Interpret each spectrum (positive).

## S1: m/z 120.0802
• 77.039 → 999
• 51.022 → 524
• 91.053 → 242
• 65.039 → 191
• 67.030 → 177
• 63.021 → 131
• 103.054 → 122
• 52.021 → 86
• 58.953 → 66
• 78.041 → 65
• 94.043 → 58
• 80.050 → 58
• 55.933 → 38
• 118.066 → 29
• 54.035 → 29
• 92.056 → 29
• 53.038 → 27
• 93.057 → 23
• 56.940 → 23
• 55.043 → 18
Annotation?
Ion formula C8H10N+; adduct and structure open. Class: Benzene and substituted derivatives. Confidence 1.00. Retention 0.5 min.
Fragment ions: 103.054 C8H7+; 91.053 C7H7+; 80.050 C5H6N+; 77.039 C6H5+; 65.039 C5H5+; 51.022 C4H3+

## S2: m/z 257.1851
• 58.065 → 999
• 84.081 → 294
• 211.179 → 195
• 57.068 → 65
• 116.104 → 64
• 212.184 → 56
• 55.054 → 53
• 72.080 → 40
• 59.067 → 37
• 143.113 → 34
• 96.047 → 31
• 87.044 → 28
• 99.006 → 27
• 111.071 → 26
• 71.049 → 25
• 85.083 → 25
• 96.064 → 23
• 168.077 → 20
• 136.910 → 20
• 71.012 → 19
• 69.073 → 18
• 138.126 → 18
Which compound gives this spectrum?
Likely formula C13H24N2O3 ([M+H]+, ion C13H25N2O3+). Confidence 0.85. Retention 0.7 min.
Fragment ions: 211.179 C12H23N2O+; 84.081 C5H10N+; 58.065 C3H8N+; 57.068 C4H9+; 55.054 C4H7+

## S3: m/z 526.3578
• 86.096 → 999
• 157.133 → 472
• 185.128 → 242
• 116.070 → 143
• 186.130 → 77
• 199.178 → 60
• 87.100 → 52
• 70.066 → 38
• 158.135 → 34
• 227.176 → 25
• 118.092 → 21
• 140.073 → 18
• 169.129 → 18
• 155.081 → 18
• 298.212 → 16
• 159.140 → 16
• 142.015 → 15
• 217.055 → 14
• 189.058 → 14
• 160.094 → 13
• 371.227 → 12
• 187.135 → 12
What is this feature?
Ion formula C26H48N5O6+; adduct and structure open. Class: Polypeptides. Confidence 1.00. Retention 1.5 min.
Fragment ions: 185.128 C9H17N2O2+; 157.133 C8H17N2O+; 116.070 C5H10NO2+; 86.096 C5H12N+

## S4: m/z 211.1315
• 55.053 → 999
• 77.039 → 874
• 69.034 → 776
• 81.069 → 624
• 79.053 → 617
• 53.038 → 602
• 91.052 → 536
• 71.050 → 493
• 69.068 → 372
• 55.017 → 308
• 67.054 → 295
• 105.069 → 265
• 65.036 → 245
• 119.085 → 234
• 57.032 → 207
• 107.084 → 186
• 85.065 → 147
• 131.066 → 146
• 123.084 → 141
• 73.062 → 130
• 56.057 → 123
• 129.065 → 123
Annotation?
Likely formula C12H18O3 ([M+H]+, ion C12H19O3+). Confidence 0.91. Retention 1.7 min.
Fragment ions: 119.085 C9H11+; 105.069 C8H9+; 85.065 C5H9O+; 81.069 C6H9+; 79.053 C6H7+; 77.039 C6H5+; 71.050 C4H7O+; 69.034 C4H5O+; 67.054 C5H7+; 57.032 C3H5O+; 55.053 C4H7+; 55.017 C3H3O+; 53.038 C4H5+

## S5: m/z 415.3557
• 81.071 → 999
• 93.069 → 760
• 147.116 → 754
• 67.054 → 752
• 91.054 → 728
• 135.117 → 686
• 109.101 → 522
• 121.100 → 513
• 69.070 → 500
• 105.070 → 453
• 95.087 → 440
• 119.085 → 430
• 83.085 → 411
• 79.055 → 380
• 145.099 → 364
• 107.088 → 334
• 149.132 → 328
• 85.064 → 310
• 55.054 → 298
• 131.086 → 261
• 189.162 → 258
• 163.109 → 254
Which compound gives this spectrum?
Ion formula C28H47O2+; adduct and structure open. Confidence 0.98. Retention 4.1 min.
Fragment ions: 189.162 C14H21+; 149.132 C11H17+; 147.116 C11H15+; 135.117 C10H15+; 131.086 C10H11+; 121.100 C9H13+; 119.085 C9H11+; 109.101 C8H13+; 105.070 C8H9+; 95.087 C7H11+; 93.069 C7H9+; 91.054 C7H7+; 85.064 C5H9O+; 83.085 C6H11+; 81.071 C6H9+; 79.055 C6H7+; 69.070 C5H9+; 67.054 C5H7+; 55.054 C4H7+

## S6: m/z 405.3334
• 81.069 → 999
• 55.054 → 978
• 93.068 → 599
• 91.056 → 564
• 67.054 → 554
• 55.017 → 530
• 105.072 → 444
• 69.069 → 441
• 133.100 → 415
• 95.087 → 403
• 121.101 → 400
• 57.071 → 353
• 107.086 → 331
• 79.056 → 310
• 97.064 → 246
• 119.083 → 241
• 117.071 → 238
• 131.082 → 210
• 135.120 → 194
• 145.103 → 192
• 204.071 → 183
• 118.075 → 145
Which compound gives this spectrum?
Ion formula C26H45O3+; adduct and structure open. Confidence 0.97. Retention 4.3 min.
Fragment ions: 133.100 C10H13+; 121.101 C9H13+; 117.071 C9H9+; 107.086 C8H11+; 97.064 C6H9O+; 95.087 C7H11+; 81.069 C6H9+; 69.069 C5H9+; 67.054 C5H7+; 55.054 C4H7+; 55.017 C3H3O+

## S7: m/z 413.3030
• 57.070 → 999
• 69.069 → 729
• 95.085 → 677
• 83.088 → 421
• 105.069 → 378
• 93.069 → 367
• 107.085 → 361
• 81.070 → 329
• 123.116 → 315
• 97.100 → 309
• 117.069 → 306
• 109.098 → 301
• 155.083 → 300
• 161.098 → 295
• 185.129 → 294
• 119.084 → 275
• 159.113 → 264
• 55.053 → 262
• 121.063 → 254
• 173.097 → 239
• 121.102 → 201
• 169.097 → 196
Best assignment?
Best ion formula, uncertain: C27H41O3+. Confidence 0.70. Retention 4.4 min.
Fragment ions: 173.097 C12H13O+; 123.116 C9H15+; 121.102 C9H13+; 117.069 C9H9+; 107.085 C8H11+; 105.069 C8H9+; 97.100 C7H13+; 95.085 C7H11+; 93.069 C7H9+; 81.070 C6H9+; 69.069 C5H9+; 57.070 C4H9+; 55.053 C4H7+

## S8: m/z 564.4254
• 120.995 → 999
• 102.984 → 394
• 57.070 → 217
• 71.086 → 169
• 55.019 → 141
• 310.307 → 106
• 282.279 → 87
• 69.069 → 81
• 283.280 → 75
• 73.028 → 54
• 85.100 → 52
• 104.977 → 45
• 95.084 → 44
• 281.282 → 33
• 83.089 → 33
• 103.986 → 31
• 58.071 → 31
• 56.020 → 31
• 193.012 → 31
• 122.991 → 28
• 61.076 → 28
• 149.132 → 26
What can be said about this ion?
Likely formula C30H58O6S ([M+NH4]+, ion C30H62NO6S+). Confidence 0.93. Retention 4.9 min.
Chance of each structure for C30H58O6S [M+NH4]+: Propanoic acid, 3,3'-sulfonylbis-, didodecyl ester, CCCCCCCCCCCCOC(=O)CCS(=O)(=O)CCC(=O)OCCCCCCCCCCCC (0.16); CCCCCCCCCCC(C)OC(=O)CCS(=O)(=O)CCC(=O)OC(C)CCCCCCCCCC (in silico) (0.03); none of these (0.81)
Fragment ions: 310.307 C20H40NO+; 282.279 C18H36NO+; 120.995 C3H5O3S+; 102.984 C3H3O2S+; 85.100 C6H13+; 73.028 C3H5O2+; 71.086 C5H11+; 69.069 C5H9+; 57.070 C4H9+; 55.019 C3H3O+

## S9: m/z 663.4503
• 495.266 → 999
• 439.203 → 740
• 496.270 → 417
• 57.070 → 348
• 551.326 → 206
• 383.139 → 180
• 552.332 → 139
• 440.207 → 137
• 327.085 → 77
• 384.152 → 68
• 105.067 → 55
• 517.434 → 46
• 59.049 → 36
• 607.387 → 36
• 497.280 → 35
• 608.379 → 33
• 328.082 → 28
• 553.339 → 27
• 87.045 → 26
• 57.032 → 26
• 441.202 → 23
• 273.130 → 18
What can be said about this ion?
Tentative: Tris(2,4-di-tert-butylphenyl)phosphate (C42H63O4P, [M+H]+), CC(C)(C)c1ccc(OP(=O)(Oc2ccc(C(C)(C)C)cc2C(C)(C)C)Oc2ccc(C(C)(C)C)cc2C(C)(C)C)c(C(C)(C)C)c1, or a close isomer. Class: Organic acids and derivatives > Organic phosphoric acids and derivatives. Retention 5.3 min.
Fragment ions: 607.387 C38H56O4P+; 553.339 C34H50O4P+; 551.326 C34H48O4P+; 495.266 C30H40O4P+; 439.203 C26H32O4P+; 383.139 C22H24O4P+

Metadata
Source given for the study: Marine sponges, algae and tunicates
Study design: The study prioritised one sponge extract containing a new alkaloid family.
Run details: material: marine sponge n-BuOH extract; extract: n-BuOH partition of EtOH extract; method: UPLC-QTOF MS/MS, Agilent 6545
Dataset: Marine Specimens Lab
